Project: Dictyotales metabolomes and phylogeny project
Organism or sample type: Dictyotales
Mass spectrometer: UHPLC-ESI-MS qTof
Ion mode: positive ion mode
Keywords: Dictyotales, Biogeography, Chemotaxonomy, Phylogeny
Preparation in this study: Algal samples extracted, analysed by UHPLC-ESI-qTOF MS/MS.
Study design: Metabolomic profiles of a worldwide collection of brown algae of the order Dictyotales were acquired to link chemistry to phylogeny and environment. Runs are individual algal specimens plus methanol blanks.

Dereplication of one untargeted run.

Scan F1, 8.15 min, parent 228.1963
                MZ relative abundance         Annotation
           55.0539                 25            C4H7+
           63.9286                  5
           67.0539                 10            C5H7+
           79.0539                  8            C6H7+
           80.0602                  7
           81.0691                 37            C6H9+
           83.0855                 17           C6H11+
           91.0540                 16            C7H7+
           93.0718                  6
           95.0851                100           C7H11+
           97.1008                 11           C7H13+
          105.0718                  7
          107.0843                  6
          108.9569                  5
          109.0925                  7
          109.1019                 49           C8H13+
          110.1050                  7
          119.0860                 10           C9H11+
          120.9838                  5
          123.0821                  6
          123.1190                  7
          123.9431                  6
          132.9698                  6
          133.0990                 14
          134.9679                  6
          136.9542                  6
          141.0930                 11
          146.9675                  5
          147.0860                  6
          147.1184                  7
          148.9602                  8
          151.1533                 11
          154.0893                  6
          175.1486                 20          C13H19+
          181.0954                 13
          181.9562                 13
ID: Ion formula C13H26NO2+; adduct and structure open. (p = 0.98)

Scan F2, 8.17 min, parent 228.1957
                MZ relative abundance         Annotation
           45.0353                  6
           55.0371                  5
           55.0539                 29            C4H7+
           57.0699                  5            C4H9+
           67.0532                  8            C5H7+
           69.0709                  6
           79.0538                  6            C6H7+
           81.0700                 30            C6H9+
           83.0855                 18           C6H11+
           91.0538                  5            C7H7+
           93.0686                  9
           95.0855                100           C7H11+
           96.0883                 11
           97.0640                  5           C6H9O+
           97.1001                 18
           97.1065                  5
           97.9993                  5
          105.0691                  5            C8H9+
          107.0860                  6           C8H11+
          109.1016                 57           C8H13+
          110.1038                  5
          111.0793                 11
          111.1156                  5
          119.0857                  7           C9H11+
          123.1154                 12
          123.9479                  5
          125.0715                  6
          131.9974                  5
          133.0998                 12
          135.1167                  7          C10H15+
          149.1325                  6          C11H17+
          151.1486                  8          C11H19+
          175.1488                 18          C13H19+
          176.1506                  6
          181.0961                 11
          181.9488                 14
ID: Ion formula C13H26NO2+; adduct and structure open. (p = 0.98)

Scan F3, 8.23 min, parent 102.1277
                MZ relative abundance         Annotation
           56.9650                 11
           58.0647                 26           C3H8N+
           59.0582                 13
           71.9541                 11
           72.0814                 33          C4H10N+
           72.9396                  5
           74.0964                 46          C4H12N+
           79.0173                  4
           84.0446                  4
           88.0262                 21
           97.0102                 18
           99.0087                  4
          102.1267                100 C6H16N+ precursor
ID: C6H16N+; most likely C6H15N as [M+H]+. No structure assigned. Class: Organonitrogen compounds. (p = 0.95).
Structure candidates for C6H15N [M+H]+, most likely first: Triethylamine, CCN(CC)CC (0.36); hexylamine, CCCCCCN (0.26); 2-hexanamine, CCCCC(C)N (0.07); not listed (0.31)

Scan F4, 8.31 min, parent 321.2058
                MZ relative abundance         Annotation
           55.0540                 11            C4H7+
           69.0696                 63            C5H9+
           81.0690                 11            C6H9+
           91.0540                 17            C7H7+
           93.0698                  8            C7H9+
           95.0852                 10           C7H11+
           97.0650                  6           C6H9O+
          105.0703                  8            C8H9+
          107.0855                  7           C8H11+
          109.1013                 10           C8H13+
          111.1167                 65           C8H15+
          112.1198                  7
          117.0700                 12            C9H9+
          119.0853                 62           C9H11+
          121.0667                  7
          121.1017                 12           C9H13+
          131.0851                  8          C10H11+
          135.0808                 11          C9H11O+
          139.1121                 72          C9H15O+
          140.1146                  7
          140.1197                  6
          145.0648                  7          C10H9O+
          145.1033                  6
          147.0807                100         C10H11O+
          148.0836                 12
          157.1010                  7          C12H13+
          163.0759                  6        C10H11O2+
          169.1017                  6          C13H13+
          175.0756                  9        C11H11O2+
          227.1458                  8
          239.1786                  6          C18H23+
          257.1947                  9
          267.1730                  8         C19H23O+
          267.1777                  7
          285.1828                 12
          285.1980                  7
ID: C19H29O4+; most likely C19H28O4 as [M+H]+. No structure assigned. (p = 0.82)

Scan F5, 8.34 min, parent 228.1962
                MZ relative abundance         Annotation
           55.0538                 20            C4H7+
           67.0544                 14            C5H7+
           68.0601                  3
           79.0531                  5
           80.0564                  4
           81.0699                 51            C6H9+
           83.0846                 19           C6H11+
           85.0657                  7           C5H9O+
           91.0548                  9            C7H7+
           93.0695                 11            C7H9+
           95.0852                100           C7H11+
           96.0873                  7
           97.1011                 12           C7H13+
          102.0953                  3
          105.0692                  4            C8H9+
          107.0885                  7
          108.9589                  7
          109.1014                 51           C8H13+
          110.1048                  4
          111.0798                  4          C7H11O+
          118.9762                  4
          119.0858                  8           C9H11+
          120.9830                  5
          123.1057                  3
          123.1156                  9
          133.1021                  8          C10H13+
          134.1040                  4
          141.0409                  4
          146.9660                  4
          149.1326                  4          C11H17+
          151.1202                  5
          169.1187                  5
          175.1492                 12
          181.9505                  8
          193.1682                  4
          211.1734                  4
ID: Ion formula C13H26NO2+; adduct and structure open. (p = 1.00)

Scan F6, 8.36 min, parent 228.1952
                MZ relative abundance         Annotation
           55.0538                 31            C4H7+
           57.0698                  6            C4H9+
           67.0537                  8            C5H7+
           69.0692                  7            C5H9+
           79.0535                 10            C6H7+
           81.0697                 37            C6H9+
           83.0850                 21           C6H11+
           91.0543                 10            C7H7+
           93.0696                 16            C7H9+
           95.0852                100           C7H11+
           96.0873                 11
           96.0929                 11
           97.1015                 11           C7H13+
           99.0803                  7          C6H11O+
          109.1007                 57           C8H13+
          109.8599                  4
          115.0796                  4
          121.1003                  8           C9H13+
          123.0851                 11
          123.1173                 16           C9H15+
          133.1016                  6          C10H13+
          134.0164                  9
          137.1016                  5
          139.1136                  6
          142.0759                  6
          146.9666                  7
          147.1156                  7
          147.1228                  6
          156.0928                  5
          159.9675                  5
          163.1497                  5
          175.1544                 17
          176.1525                  5
          181.0982                  9
          181.9513                 11
          211.1817                  5
ID: Ion formula C13H26NO2+; adduct and structure open. (p = 0.98)

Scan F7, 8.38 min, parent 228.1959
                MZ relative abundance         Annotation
           55.0535                 11            C4H7+
           67.0564                  9
           69.0698                  7            C5H9+
           81.0697                 49            C6H9+
           82.0730                 10
           83.0845                 21
           85.0651                  7           C5H9O+
           90.9758                  7
           91.0539                  9            C7H7+
           93.0700                  8            C7H9+
           95.0850                100           C7H11+
           96.0882                 20
           97.0643                 20           C6H9O+
           97.0983                 10
          105.0701                  8            C8H9+
          107.0883                  9
          109.1007                 61           C8H13+
          111.0800                 10          C7H11O+
          115.0819                 13
          116.0594                 10
          123.1166                 14           C9H15+
          125.0723                  7
          128.0656                  7
          133.0989                 11
          136.9554                  8
          137.0974                 17
          151.1520                 13
          154.0204                  8
          166.1667                  8
          175.1464                 14
          176.1617                 11
          179.9601                  9
          181.0992                 16
          185.1482                 10
          186.9918                 10
          201.1725                  9
ID: Ion formula C13H26NO2+; adduct and structure open. (p = 0.98)

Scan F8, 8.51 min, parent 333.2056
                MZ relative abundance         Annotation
           69.0707                 34            C5H9+
           81.0695                 34            C6H9+
           85.0646                 30           C5H9O+
           91.0540                 32            C7H7+
           93.0700                 36            C7H9+
           95.0490                 69           C6H7O+
           95.0867                 31
           99.0451                 22
          105.0711                 33
          109.1021                 57           C8H13+
          117.0685                 29
          119.0851                 34           C9H11+
          121.1019                 23           C9H13+
          123.0428                 29
          129.0689                 33           C10H9+
          131.0857                 59          C10H11+
          133.1014                 45          C10H13+
          143.0850                100          C11H11+
          145.1011                 46          C11H13+
          155.0861                 56          C12H11+
          156.0927                 36         C12H12+•
          157.1008                 58          C12H13+
          159.0800                 34         C11H11O+
          159.1169                 23          C12H15+
          169.1020                 50          C13H13+
          171.1177                 34          C13H15+
          183.1170                 61          C14H15+
          185.0987                 22
          185.1320                 45          C14H17+
          187.1476                 23          C14H19+
          195.1162                 25
          197.1322                 41          C15H17+
          253.1934                 46
          281.1858                 25
          281.1963                 29
          287.1993                 23        C19H27O2+
ID: Ion formula C20H29O4+; adduct and structure open. (p = 1.00)

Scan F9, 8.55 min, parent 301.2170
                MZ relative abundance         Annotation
           55.0529                 29
           69.0695                 36            C5H9+
           81.0694                 27            C6H9+
           93.0703                 54            C7H9+
           95.0853                 42           C7H11+
          105.0706                 61            C8H9+
          106.0761                 24
          107.0855                 41           C8H11+
          109.0649                 26           C7H9O+
          109.1003                 64           C8H13+
          117.0693                 22            C9H9+
          119.0855                 61           C9H11+
          121.1005                 42           C9H13+
          128.0603                 22
          129.0705                 22           C10H9+
          131.0847                 64          C10H11+
          133.0637                 23
          142.0738                 26
          143.0869                 65
          144.0894                 27
          145.1013                100          C11H13+
          147.0803                 37         C10H11O+
          155.0859                 31          C12H11+
          157.0983                 45
          157.1064                 29
          159.1135                 46
          167.0920                 23
          169.1052                 35
          171.1136                 37
          183.1184                 28
          185.1316                 41          C14H17+
          185.1399                 32
          199.1513                 27
          255.2099                 23          C19H27+
          283.2034                 53
          301.2191                 23 C20H29O2+ precursor
ID: Ion formula C20H29O2+; adduct and structure open. (p = 0.93)

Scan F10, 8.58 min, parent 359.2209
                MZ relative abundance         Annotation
           95.0486                  4           C6H7O+
          105.0699                  8            C8H9+
          107.0860                  6           C8H11+
          109.1016                100           C8H13+
          110.1044                  8
          119.0854                  4
          127.1112                  5          C8H15O+
          131.0852                  4
          133.1017                  6          C10H13+
          143.0858                  4
          161.0971                 10
          189.0907                 11        C12H13O2+
          190.0958                  4
          327.1893                  5
          357.2037                 23
          359.2188                  9 C22H31O4+ precursor
ID: Ion formula C22H31O4+; adduct and structure open. (p = 1.00)

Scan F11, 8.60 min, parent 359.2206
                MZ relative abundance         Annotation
           81.0699                  5            C6H9+
           91.0546                  6            C7H7+
           93.0706                  5            C7H9+
          105.0706                 13            C8H9+
          107.0858                  6           C8H11+
          109.1010                100           C8H13+
          110.1068                  5
          117.0727                  3
          121.0668                  4
          121.1031                  4
          127.1126                  7          C8H15O+
          129.0714                  4
          131.0859                  5          C10H11+
          133.1001                  7
          143.0864                  4          C11H11+
          145.1009                  6          C11H13+
          146.0719                  4
          147.1134                  4
          161.0956                  6         C11H13O+
          169.1010                  4          C13H13+
          189.0895                  8
          189.0999                  5
          202.1217                  3
          272.1711                  3
          357.2038                 12
          359.2202                 11 C22H31O4+ precursor
ID: Ion formula C22H31O4+; adduct and structure open. (p = 1.00)

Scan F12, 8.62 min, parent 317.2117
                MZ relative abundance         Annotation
           69.0701                 22            C5H9+
           79.0532                 36
           81.0693                 39            C6H9+
           91.0532                 23            C7H7+
           93.0696                 44            C7H9+
           95.0861                 87           C7H11+
           99.0437                 26          C5H7O2+
          105.0698                 68            C8H9+
          107.0842                 54
          109.1015                100           C8H13+
          109.9960                 24
          117.0701                 43            C9H9+
          119.0851                 66           C9H11+
          121.1001                 42
          131.0854                 69          C10H11+
          133.1004                 49          C10H13+
          135.0835                 27
          142.0784                 21         C11H10+•
          144.0886                 25
          145.0632                 23
          145.1013                 44          C11H13+
          147.0796                 23         C10H11O+
          156.0941                 29         C12H12+•
          157.0997                 36
          157.1084                 30
          159.1153                 22
          173.0933                 23
          183.1253                 22
          185.1310                 30
          197.1338                 22
          211.0216                 25
          213.1623                 25
          252.1940                 22
          255.2232                 30
          299.2018                 35        C20H27O2+
          301.2215                 22
ID: Ion formula C20H29O3+; adduct and structure open. (p = 1.00).
Structure candidates for C20H28O3 [M+H]+, most likely first: hydroxyretinoate, CC(C=CC1=C(C)C(O)CCC1(C)C)=CC=CC(C)=CC(=O)O (0.10); 18-hydroxyretinoate, CC(C=CC1=C(CO)CCCC1(C)C)=CC=CC(C)=CC(=O)O (0.04); not listed (0.86)

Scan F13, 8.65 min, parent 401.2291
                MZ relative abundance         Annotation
           94.0653                  7
          105.0706                 23            C8H9+
          109.1001                 11
          119.0854                  6           C9H11+
          120.9858                 10
          121.0653                 19           C8H9O+
          122.1097                  8
          131.0829                  8
          132.0774                  6
          133.0403                  5
          133.1031                  9
          143.0831                  8
          147.0714                  7
          155.0280                  7
          155.0841                  6
          159.1151                 10
          173.0985                  9
          177.9978                  6
          210.1448                  6
          300.2409                  6
          305.2343                  7
          307.2654                  5
          323.2017                 10        C22H27O2+
          339.1909                  6
          340.2198                  5
          341.2084                 71      C20H30NaO3+
          342.2095                 15
          342.2230                 13
          359.1710                  9
          383.1915                  6
          383.2397                 10
          399.2078                  8
          399.2933                 12
          399.3093                 17
          399.3345                  7
          401.2299                100 C22H34NaO5+ precursor
ID: Ion formula C22H34NaO5+; adduct and structure open. (p = 0.96)

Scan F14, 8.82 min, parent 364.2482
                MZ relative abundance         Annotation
           69.0699                 24            C5H9+
           95.0855                 19           C7H11+
          105.0706                 28            C8H9+
          107.0853                 28           C8H11+
          109.1016                 61           C8H13+
          119.0836                 24
          131.0846                 34          C10H11+
          143.0851                 26          C11H11+
          145.1000                 22
          155.0852                 24          C12H11+
          157.1005                 27          C12H13+
          159.1156                 26
          169.1008                 32          C13H13+
          171.1174                 22          C13H15+
          173.0963                 17         C12H13O+
          173.1345                 27
          177.1269                 20         C12H17O+
          183.1167                 28          C14H15+
          185.1327                 31          C14H17+
          187.0745                 21        C12H11O2+
          189.0919                 18        C12H13O2+
          195.0693                 23
          197.1339                 27
          219.1010                 24        C13H15O3+
          229.1225                 18
          233.1517                 19
          247.1330                 28        C15H19O3+
          253.1956                 17          C19H25+
          257.1924                 46
          261.1479                 26        C16H21O3+
          269.1879                 24
          279.1579                100        C16H23O4+
          280.1624                 17
          297.1872                 66
          298.1853                 19
          298.1940                 21       C20H26O2+•
ID: C21H34NO4+; most likely C21H30O4 as [M+NH4]+. No structure assigned. (p = 0.94)

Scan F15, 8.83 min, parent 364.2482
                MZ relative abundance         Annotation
           69.0692                 17            C5H9+
           81.0696                 13            C6H9+
           93.0699                 21            C7H9+
           95.0856                 13           C7H11+
          105.0697                 21            C8H9+
          107.0854                 21           C8H11+
          109.1013                 45           C8H13+
          119.0847                 16           C9H11+
          131.0855                 23          C10H11+
          133.1012                 15          C10H13+
          143.0838                 28
          145.1014                 20          C11H13+
          155.0867                 14
          157.1010                 18          C12H13+
          159.0803                 22         C11H11O+
          159.1155                 20
          163.0741                 18
          171.1173                 16          C13H15+
          173.1335                 14
          183.1168                 28          C14H15+
          185.1331                 15          C14H17+
          187.0750                 14        C12H11O2+
          195.0641                 22        C10H11O4+
          195.1153                 16
          197.1343                 17
          217.1256                 13
          229.1219                 15
          247.1329                 16        C15H19O3+
          255.1378                 14
          257.1939                 33
          261.1480                 24        C16H21O3+
          269.1945                 23
          279.1581                100        C16H23O4+
          280.1620                 20
          297.1845                 55        C20H25O2+
          347.2188                 13
ID: C21H34NO4+; most likely C21H30O4 as [M+NH4]+. No structure assigned. (p = 0.95)

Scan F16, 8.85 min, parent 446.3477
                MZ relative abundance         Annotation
           57.0688                  1
           58.0647                  1           C3H8N+
           81.0694                  2            C6H9+
           85.0313                  1
           85.0676                  1
           93.0714                  1
           95.0854                  2           C7H11+
           95.0909                  2
          100.1118                  7          C6H14N+
          103.0879                  1
          107.0928                  1
          109.1003                  2           C8H13+
          119.0855                  1           C9H11+
          123.1212                  1
          135.0804                  1          C9H11O+
          137.1362                  1
          144.1018                  7        C7H14NO2+
          151.0743                  1
          151.0811                  1
          159.0801                  1         C11H11O+
          164.0711                  1        C9H10NO2+
          189.0898                  2
          191.1052                  5
          192.1073                  1
          205.1202                  1
          211.2036                  1
          225.1061                  1
          236.1493                 11       C10H22NO5+
          237.1510                  2
          262.1245                  1
          268.1315                  1
          285.2452                  4
          298.2130                  1
          329.1789                  1
          398.2414                  1
          446.3465                100 C24H48NO6+ precursor
ID: Lipid: LDGTS 14:0 (C24H47NO6, [M+H]+).

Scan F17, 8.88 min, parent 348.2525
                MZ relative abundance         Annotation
           69.0692                 20            C5H9+
           81.0699                 22            C6H9+
           91.0539                 32            C7H7+
           93.0704                 29            C7H9+
           94.0651                 15           C6H8N+
           95.0858                 20           C7H11+
           96.0454                 19
          105.0707                 23            C8H9+
          107.0837                 14
          108.0802                 12          C7H10N+
          109.1012                 32           C8H13+
          110.0602                 14          C6H8NO+
          117.0683                 14
          119.0851                 38           C9H11+
          121.0999                 13
          122.0606                 12          C7H8NO+
          131.0844                 26
          133.1041                 13
          134.0976                 15
          140.0708                 13        C7H10NO2+
          143.0858                 17          C11H11+
          145.1006                 11          C11H13+
          147.0789                 15
          147.1154                 14
          160.1112                 11         C11H14N+
          162.0895                 12
          176.1069                 14        C11H14NO+
          178.0864                 14       C10H12NO2+
          178.1250                 11
          192.1002                 11
          202.1223                 21        C13H16NO+
          220.1329                 14       C13H18NO2+
          330.2424                 16       C21H32NO2+
          346.2364                 13
          346.2500                 11
          348.2531                100
ID: Ion formula C21H34NO3+; adduct and structure open. (p = 1.00)

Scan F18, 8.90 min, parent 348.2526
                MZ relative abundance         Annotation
           55.0538                  7            C4H7+
           60.0446                  8          C2H6NO+
           69.0696                 26            C5H9+
           79.0544                  9            C6H7+
           81.0699                 10            C6H9+
           84.0803                  9          C5H10N+
           91.0536                 16            C7H7+
           93.0699                 18            C7H9+
           94.0653                 15           C6H8N+
           95.0853                 13           C7H11+
           96.0439                 10          C5H6NO+
          105.0695                 16            C8H9+
          107.0845                 15           C8H11+
          108.0808                 15          C7H10N+
          109.1013                 20           C8H13+
          110.0600                 13          C6H8NO+
          117.0704                  7            C9H9+
          119.0846                 14           C9H11+
          122.0604                  6          C7H8NO+
          131.0849                 13          C10H11+
          133.1007                  7          C10H13+
          134.0963                 10          C9H12N+
          140.0699                 12        C7H10NO2+
          143.0854                 14          C11H11+
          145.0999                 13
          147.0797                 13         C10H11O+
          148.1108                  6
          161.0964                  7         C11H13O+
          162.0913                 10        C10H12NO+
          174.1270                  6         C12H16N+
          176.1069                  8        C11H14NO+
          178.1235                  8        C11H16NO+
          202.1223                 21        C13H16NO+
          220.1327                 12       C13H18NO2+
          330.2421                 19       C21H32NO2+
          348.2523                100 C21H34NO3+ precursor
ID: Ion formula C21H34NO3+; adduct and structure open. (p = 1.00)
